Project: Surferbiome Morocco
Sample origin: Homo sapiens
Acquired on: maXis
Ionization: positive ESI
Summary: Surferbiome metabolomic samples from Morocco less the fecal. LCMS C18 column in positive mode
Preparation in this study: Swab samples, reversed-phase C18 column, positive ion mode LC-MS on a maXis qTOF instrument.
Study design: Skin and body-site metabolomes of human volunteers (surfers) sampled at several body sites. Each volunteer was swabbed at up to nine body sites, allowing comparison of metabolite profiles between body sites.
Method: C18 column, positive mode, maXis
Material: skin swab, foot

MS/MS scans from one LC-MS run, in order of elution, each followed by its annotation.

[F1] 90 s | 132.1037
80.922 24
86.099 100 C5H12N+ (CH2O2 lost)
103.043 17
112.024 26
113.963 24
115.076 36 C6H11O2+ (NH3 lost)
116.070 7 C5H10NO2+ (CH4 lost)
132.103 80 C6H14NO2+ (precursor)
Which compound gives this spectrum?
Likely formula C6H13NO2 ([M+H]+, ion C6H14NO2+). Confidence 0.95.
Candidates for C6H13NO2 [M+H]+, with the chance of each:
Leucine, CC(C)CC(N)C(=O)O 0.11
Isoleucine, CCC(C)C(N)C(=O)O 0.04
(2-amino-3-methylbutan-2-yl) formate, CC(C)C(C)(N)OC=O 0.03
not listed 0.82

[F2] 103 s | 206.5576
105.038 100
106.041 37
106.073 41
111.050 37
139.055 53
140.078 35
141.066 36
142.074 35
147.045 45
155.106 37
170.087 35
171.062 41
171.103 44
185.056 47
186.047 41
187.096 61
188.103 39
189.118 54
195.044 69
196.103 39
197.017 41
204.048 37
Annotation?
Not annotated.

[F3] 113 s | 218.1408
99.045 10 C5H7O2+
100.047 7
105.036 10 C7H5O+
117.055 7 C5H9O3+
120.036 8
123.078 7
125.065 13
127.076 12 C7H11O2+ (C3H9NO2 lost)
139.113 8 C9H15O+ (CH5NO3 lost)
141.054 7 C7H9O3+ (C3H11NO lost)
141.106 7
143.128 7
159.106 11
165.092 22 C10H13O2+ (2 H2O + NH3 lost)
166.091 10
179.007 14
183.105 100 C10H15O3+ (H2O + NH3 lost)
184.108 14
195.050 7
199.023 7
201.113 23 C10H17O4+ (NH3 lost)
202.117 11
Annotation?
The ion is C10H20NO4+. Confidence 0.98.

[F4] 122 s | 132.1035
86.097 100 C5H12N+ (CH2O2 lost)
87.044 8 C4H7O2+ (C2H7N lost)
97.993 8
113.965 8
115.079 12
116.984 10
132.104 49 C6H14NO2+ (precursor)
Which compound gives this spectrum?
Likely formula C6H13NO2 ([M+H]+, ion C6H14NO2+). Confidence 0.99.
Candidates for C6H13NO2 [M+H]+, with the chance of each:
Leucine, CC(C)CC(N)C(=O)O 0.13
butylaminomethyl formate, CCCCNCOC=O 0.04
Isoleucine, CCC(C)C(N)C(=O)O 0.04
not listed 0.79

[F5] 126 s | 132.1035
86.099 100 C5H12N+ (CH2O2 lost)
97.010 39
113.106 36
132.103 65 C6H14NO2+ (precursor)
Which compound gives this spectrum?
Likely formula C6H13NO2 ([M+H]+, ion C6H14NO2+). Confidence 0.91.
Candidates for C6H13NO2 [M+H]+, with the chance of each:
Isoleucine, CCC(C)C(N)C(=O)O 0.26
Leucine, CC(C)CC(N)C(=O)O 0.05
not listed 0.69

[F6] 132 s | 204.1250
109.106 12
110.958 10
113.060 11 C6H9O2+ (C3H9NO2 lost)
114.130 10
115.077 12 C6H11O2+ (C3H7NO2 lost)
123.082 33 C8H11O+ (CH7NO3 lost)
125.128 12
141.089 10
151.079 36
152.082 10
153.122 10
155.052 13
158.122 10
169.087 44 C9H13O3+ (H2O + NH3 lost)
169.109 17
171.100 16
185.143 13
185.836 11
187.097 100 C9H15O4+ (NH3 lost)
188.103 23
191.064 11
204.126 22 C9H18NO4+ (precursor)
What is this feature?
The ion is C9H18NO4+. Confidence 0.96.

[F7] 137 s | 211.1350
78.009 12
95.052 41 C6H7O+
97.029 9 C5H5O2+
99.045 43 C5H7O2+
105.035 66 C7H5O+
108.093 11
109.064 12 C7H9O+
111.086 10
149.062 100 C9H9O2+ (C3H10O lost)
150.064 28
151.112 28 C10H15O+ (C2H4O2 lost)
152.115 9
153.092 85 C9H13O2+ (C3H6O lost)
161.067 9
162.060 11
167.076 10
169.123 28 C10H17O2+ (C2H2O lost)
175.115 10
176.119 10
193.053 10
193.139 19
211.135 97 C12H19O3+ (precursor)
Annotation?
The ion is C12H19O3+. Confidence 1.00.

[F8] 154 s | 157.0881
83.087 90 C6H11+ (C2H2O3 lost)
84.090 10
87.046 8 C4H7O2+ (C4H6O lost)
87.081 17 C5H11O+ (C3H2O2 lost)
95.084 8
97.069 19
110.060 8
111.082 100 C7H11O+ (CH2O2 lost)
112.090 9
113.096 15 C7H13O+ (CO2 lost)
116.978 8
121.066 7 C8H9O+ (2 H2O lost)
121.103 8
129.094 14
130.097 7
132.963 10
138.130 8
139.076 24 C8H11O2+ (H2O lost)
140.081 7
142.086 8
149.062 10
157.089 48 C8H13O3+ (precursor)
Identity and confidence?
The ion is C8H13O3+. Confidence 1.00.
Candidates, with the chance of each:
Suberic acid, O=C(O)CCCCCCC(=O)O as [M+H-H2O]+ 0.14
3,3,5-trimethyloxane-2,6-dione, CC1CC(C)(C)C(=O)OC1=O as [M+H]+ 0.07
3,3,5,5-tetramethyloxolane-2,4-dione, CC1(C)OC(=O)C(C)(C)C1=O as [M+H]+ 0.04
not listed 0.75

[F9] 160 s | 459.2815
87.045 5 C4H7O2+
89.063 42
131.070 4 C6H11O3+
133.087 92 C6H13O3+ (piece *CCOCCOCCO)
134.093 5
177.115 36 C8H17O4+ (piece *CCOCCOCCOCCO)
219.122 5 C10H19O5+
221.141 15 C10H21O5+ (piece *CCOCCOCCOCCOCCO)
222.144 4
239.152 6 C10H23O6+ (piece *OCCOCCOCCOCCOCCO)
261.108 4
265.164 7
266.170 4
309.192 5 C14H29O7+ (piece *CCOCCOCCOCCOCCOCCOCCO)
327.203 5 C14H31O8+ (piece *OCCOCCOCCOCCOCCOCCOCCO)
353.216 7 C16H33O8+ (piece *CCOCCOCCOCCOCCOCCOCCOCCO)
371.147 4
371.224 5
372.234 5
415.250 18
441.263 8
459.282 100 C20H43O11+ (precursor)
Which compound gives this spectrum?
[M+H]+ of C20H42O11: decaethylene glycol, OCCOCCOCCOCCOCCOCCOCCOCCOCCOCCO. Confidence 0.92.
Candidates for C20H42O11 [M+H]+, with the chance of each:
decaethylene glycol, OCCOCCOCCOCCOCCOCCOCCOCCOCCOCCO 0.92
not listed 0.08

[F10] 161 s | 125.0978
83.046 8
84.961 11
91.056 8 C7H7+ (CH6O lost)
97.065 6 C6H9O+ (C2H4 lost)
97.103 31 C7H13+ (CO lost)
106.074 1
106.995 11
107.088 28 C8H11+ (H2O lost)
108.094 6
109.102 8
110.037 8
125.098 100 C8H13O+ (precursor)
What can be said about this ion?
The ion is C8H13O+. Confidence 0.99.

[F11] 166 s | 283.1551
105.069 37
121.101 60 C9H13+
123.042 46
130.064 23
133.105 28
136.077 25
143.116 24
157.101 32 C12H13+
163.115 28 C11H15O+
175.057 24
177.140 25
183.104 36 C10H15O3+
207.102 30 C12H15O3+ (C3H8O2 lost)
219.141 23 C14H19O2+ (CH2O2 + H2O lost)
225.113 35 C12H17O4+ (C3H6O lost)
243.059 23
247.135 60 C15H19O3+ (2 H2O lost)
263.236 23
265.147 70 C15H21O4+ (H2O lost)
266.143 30
267.171 49
283.158 100 C15H23O5+ (precursor)
What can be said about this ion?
The ion is C15H23O5+. Confidence 0.96.
Candidates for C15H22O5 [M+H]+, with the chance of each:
artemisinin, CC1CCC2C(C)C(=O)OC3OC4(C)CCC1C32OO4 0.24
CC1CCC2C(C)C(=O)OC23C2OOC(C)(CCC13)O2 0.05
Carabrolactone A, CC1C(=O)OC2CC3(C)OC3CC(O)C3(C)OC3CC21 0.04
not listed 0.67

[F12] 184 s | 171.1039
79.055 3
81.070 5 C6H9+ (C3H6O3 lost)
83.051 2
83.087 19 C6H11+ (C3H4O3 lost)
87.047 2
93.072 5 C7H9+ (C2H6O3 lost)
95.089 3
97.103 72 C7H13+ (C2H2O3 lost)
98.107 11
101.097 4 C6H13O+ (C3H2O2 lost)
107.087 20 C8H11+ (CH2O2 + H2O lost)
111.044 2
117.069 2
125.098 100 C8H13O+ (CH2O2 lost)
126.101 11
135.082 9 C9H11O+ (2 H2O lost)
143.106 12 C8H15O2+ (CO lost)
145.106 3
153.037 2
153.094 12
155.108 3
171.104 15 C9H15O3+ (precursor)
Annotation?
The ion is C9H15O3+. Possibly formed in the source. Confidence 1.00.

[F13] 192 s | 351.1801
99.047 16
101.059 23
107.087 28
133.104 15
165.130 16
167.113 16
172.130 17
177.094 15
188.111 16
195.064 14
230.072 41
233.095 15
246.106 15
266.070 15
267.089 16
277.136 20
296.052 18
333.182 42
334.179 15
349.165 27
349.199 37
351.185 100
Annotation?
Unassigned.

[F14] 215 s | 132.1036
86.045 15
86.098 78 C5H12N+ (CH2O2 lost)
87.100 24
100.110 7
132.104 100 C6H14NO2+ (precursor)
What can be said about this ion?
Likely formula C6H13NO2 ([M+H]+, ion C6H14NO2+). Confidence 0.96.
Candidates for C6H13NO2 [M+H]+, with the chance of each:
Leucine, CC(C)CC(N)C(=O)O 0.26
Isoleucine, CCC(C)C(N)C(=O)O 0.04
not listed 0.70

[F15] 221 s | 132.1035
79.929 23
86.098 100 C5H12N+ (CH2O2 lost)
87.101 37
88.031 4
105.069 16
132.104 92 C6H14NO2+ (precursor)
What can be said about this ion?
Likely formula C6H13NO2 ([M+H]+, ion C6H14NO2+). Confidence 0.95.
Candidates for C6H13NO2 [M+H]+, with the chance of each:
Leucine, CC(C)CC(N)C(=O)O 0.26
Isoleucine, CCC(C)C(N)C(=O)O 0.04
not listed 0.70

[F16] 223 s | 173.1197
85.029 4 C4H5O2+ (C5H12O lost)
91.062 4
93.076 3
95.087 18 C7H11+ (C2H6O3 lost)
96.091 3
99.082 3
101.064 5
109.067 3
109.102 10 C8H13+ (CH2O2 + H2O lost)
109.121 3
111.088 2
113.059 5
114.069 3
114.102 3
119.088 9 C9H11+ (3 H2O lost)
127.115 4
135.082 3
137.060 3
137.098 15 C9H13O+ (2 H2O lost)
149.947 2
155.108 100 C9H15O2+ (H2O lost)
156.112 13
Best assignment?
Likely formula C9H16O3 ([M+H]+, ion C9H17O3+). Confidence 0.93.
Candidates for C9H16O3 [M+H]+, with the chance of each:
4-oxononanoic acid, CCCCCC(=O)CCC(=O)O 0.20
6-(2-hydroxybutyl)oxan-2-one, CCC(O)CC1CCCC(=O)O1 0.06
not listed 0.74

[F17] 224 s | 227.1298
83.053 9
95.086 19 C7H11+
105.034 31 C7H5O+
109.102 10 C8H13+
119.050 11 C8H7O+
127.079 14
127.116 16
133.103 10 C10H13+ (C2H6O4 lost)
135.118 12 C10H15+ (C2H4O4 lost)
137.102 10
145.104 9 C11H13+ (CH6O4 lost)
149.062 100 C9H9O2+ (C3H10O2 lost)
151.119 14
163.113 11 C11H15O+ (CH2O2 + H2O lost)
169.131 15
173.132 15
193.145 10
197.973 9
209.120 23 C12H17O3+ (H2O lost)
209.156 33
211.099 28 C11H15O4+ (CH4 lost)
227.130 49 C12H19O4+ (precursor)
What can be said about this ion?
The ion is C12H19O4+. Confidence 0.92.

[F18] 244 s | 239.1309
105.035 40 C7H5O+
106.039 3
117.093 11 C6H13O2+
163.078 100 C10H11O2+ (C3H8O2 lost)
164.081 12
239.130 4 C13H19O4+ (precursor)
Annotation?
Likely formula C13H18O4 ([M+H]+, ion C13H19O4+). Confidence 1.00.
Candidates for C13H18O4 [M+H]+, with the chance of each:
1-(2-hydroxypropoxy)propan-2-yl benzoate, CC(O)COCC(C)OC(=O)c1ccccc1 0.30
3-(3-hydroxypropoxy)propyl benzoate, O=C(OCCCOCCCO)c1ccccc1 0.12
2-(2-hydroxypropoxy)propyl benzoate, CC(O)COC(C)COC(=O)c1ccccc1 0.06
1-(1-hydroxypropan-2-yloxy)propan-2-yl benzoate, CC(CO)OCC(C)OC(=O)c1ccccc1 0.06
2-(1-hydroxypropan-2-yloxy)propyl benzoate, CC(CO)OC(C)COC(=O)c1ccccc1 0.03
not listed 0.43

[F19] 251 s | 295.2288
91.055 13 C7H7+
93.072 13 C7H9+
97.101 12 C7H13+
99.081 17 C6H11O+
105.072 13 C8H9+
111.083 21
121.101 12 C9H13+
133.104 13
135.117 13 C10H15+
151.113 30 C10H15O+
161.134 19 C12H17+
171.108 27
175.154 19
179.145 27 C12H19O+
185.135 13
189.119 21
191.085 13
233.135 37
249.218 16
277.219 100 C18H29O2+ (H2O lost)
278.220 28
295.229 65 C18H31O3+ (precursor)
Which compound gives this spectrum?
The ion is C18H31O3+. Confidence 1.00.

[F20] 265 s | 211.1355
74.998 3
81.033 4
95.087 3
97.995 4
105.035 43 C7H5O+
111.049 4
111.082 4
147.117 3
148.958 4
149.023 3
149.062 100 C9H9O2+ (C3H10O lost)
149.101 4
149.135 7 C11H17+ (CH2O3 lost)
150.064 18
154.094 4
157.069 4
157.104 5 C12H13+ (3 H2O lost)
170.055 3
180.083 4
193.123 6 C12H17O2+ (H2O lost)
195.139 4
211.133 12 C12H19O3+ (precursor)
Which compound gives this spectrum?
Likely formula C12H18O3 ([M+H]+, ion C12H19O3+). Confidence 0.91.

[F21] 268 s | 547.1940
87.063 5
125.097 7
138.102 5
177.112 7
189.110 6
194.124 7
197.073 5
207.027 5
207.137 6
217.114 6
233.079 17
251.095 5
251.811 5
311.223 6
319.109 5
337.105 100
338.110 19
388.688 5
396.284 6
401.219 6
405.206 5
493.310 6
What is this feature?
Unassigned.

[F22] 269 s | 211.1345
77.040 4
81.039 3
97.070 3
105.035 39 C7H5O+
106.039 11
121.131 3
125.832 4
126.006 3
129.045 3
129.070 4
133.106 3
135.118 6 C10H15+ (C2H4O3 lost)
149.062 100 C9H9O2+ (C3H10O lost)
150.065 18
163.117 3
165.093 6 C10H13O2+ (C2H6O lost)
179.081 3
180.958 3
193.123 9 C12H17O2+ (H2O lost)
195.166 3
200.090 4
211.135 16 C12H19O3+ (precursor)
Annotation?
Likely formula C12H18O3 ([M+H]+, ion C12H19O3+). Confidence 0.91.

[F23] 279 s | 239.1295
99.047 4
99.084 7
105.035 16 C7H5O+
116.081 5
117.092 16 C6H13O2+
118.100 7
121.081 4
133.100 5
135.121 6
141.090 5
149.023 11
153.098 4
163.077 100 C10H11O2+ (C3H8O2 lost)
164.080 15
188.116 4
193.161 4
195.108 5
197.017 4
216.099 4
221.151 4
237.102 5
239.133 14
Which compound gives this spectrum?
Likely formula C13H18O4 ([M+H]+, ion C13H19O4+). Confidence 0.95.
Candidates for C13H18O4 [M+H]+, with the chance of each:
1-(2-hydroxypropoxy)propan-2-yl benzoate, CC(O)COCC(C)OC(=O)c1ccccc1 0.38
1-(1-hydroxypropan-2-yloxy)propan-2-yl benzoate, CC(CO)OCC(C)OC(=O)c1ccccc1 0.11
not listed 0.51

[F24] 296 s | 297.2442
95.088 34 C7H11+
97.104 17
127.077 11 C7H11O2+
127.115 16
135.118 13 C10H15+
145.102 20 C11H13+
149.135 16 C11H17+
153.091 16 C9H13O2+
153.130 10 C10H17O+
163.081 13
163.153 19
183.141 10 C11H19O2+
189.168 11
233.227 26 C17H29+ (CH2O2 + H2O lost)
235.066 11
235.209 11 C16H27O+ (C2H6O2 lost)
243.214 16 C18H27+ (3 H2O lost)
250.085 11
261.225 29 C18H29O+ (2 H2O lost)
279.199 15
279.234 100 C18H31O2+ (H2O lost)
280.239 29
What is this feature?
The ion is C18H33O3+. Confidence 0.99.

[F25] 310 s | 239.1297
99.088 7
105.035 48 C7H5O+
105.056 8 C4H9O3+
106.044 9
117.094 25
118.096 6
133.084 6
139.071 7
141.095 8
141.132 6
151.076 6 C9H11O2+ (C4H8O2 lost)
162.821 8
163.077 100 C10H11O2+ (C3H8O2 lost)
164.043 7
164.080 18
179.004 7
195.122 7
199.057 6
204.052 6
205.124 9
227.098 8
239.133 5
What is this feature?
Likely formula C13H18O4 ([M+H]+, ion C13H19O4+). Confidence 0.91.
Candidates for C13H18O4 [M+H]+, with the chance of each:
1-(2-hydroxypropoxy)propan-2-yl benzoate, CC(O)COCC(C)OC(=O)c1ccccc1 0.29
1-(1-hydroxypropan-2-yloxy)propan-2-yl benzoate, CC(CO)OCC(C)OC(=O)c1ccccc1 0.07
not listed 0.64
